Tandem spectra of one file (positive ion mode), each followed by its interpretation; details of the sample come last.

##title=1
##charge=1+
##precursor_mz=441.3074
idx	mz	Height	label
1	70.065	100	C4H8N+
2	72.081	19	C4H10N+
3	84.081	2
4	86.096	37	C5H12N+
5	110.071	2
6	116.071	5	C5H10NO2+
7	120.081	7	C8H10N+
8	183.149	2
9	185.165	8	C10H21N2O+
10	199.181	2
11	213.160	7	C11H21N2O2+
12	215.139	6	C10H19N2O3+
13	227.175	2
14	229.155	71	C11H21N2O3+
$$$$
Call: Ion C22H41N4O5+, likely [M+H]+ of C22H40N4O5; structure open. Confidence 1.00. tR 141 s.

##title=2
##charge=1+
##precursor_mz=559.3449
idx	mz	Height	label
1	70.065	36	C4H8N+
2	72.081	18	C4H10N+
3	84.044	9	C4H6NO+
4	84.081	8	C5H10N+
5	86.096	100	C5H12N+
6	110.071	7	C5H8N3+
7	171.113	7	C8H15N2O2+
8	173.128	6	C8H17N2O2+
9	297.156	7	C13H21N4O4+
10	315.166	8	C13H23N4O5+
11	400.256	5	C18H34N5O5+
12	410.240	6	C19H32N5O5+
13	428.252	6
14	559.349	6	C25H47N6O8+ (precursor)
$$$$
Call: Ion C25H47N6O8+, likely [M+H]+ of C25H46N6O8; structure open. Confidence 0.91. tR 141 s.

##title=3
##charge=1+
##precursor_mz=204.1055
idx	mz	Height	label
1	55.055	27	C4H7+
2	58.995	67	C2H3S+
3	81.070	55	C6H9+
4	84.044	60	C4H6NO+
5	84.081	27	C5H10N+
6	86.096	33	C5H12N+
7	86.990	23	C3H3OS+
8	100.112	92	C6H14N+
9	120.081	33	C8H10N+
10	126.055	38	C6H8NO2+
11	138.055	54
12	158.100	35	C8H16NS+
13	187.079	100	C9H15O2S+
14	204.105	87	C9H18NO2S+ (precursor)
$$$$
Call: Ion formula C9H18NO2S+; adduct and structure open. Confidence 0.99. tR 142 s.

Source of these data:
Source: Mus musculus
Instrument: Q Exactive
Preparation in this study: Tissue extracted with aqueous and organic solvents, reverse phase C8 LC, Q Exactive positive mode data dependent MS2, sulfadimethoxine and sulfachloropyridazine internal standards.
Run details: method: C8 reverse phase, positive mode, Q Exactive ddMS2; material: small intestine contents; time: 12 days post infection; treatment: uninfected control
Project: Mice GIMap Small-Intestine Positive
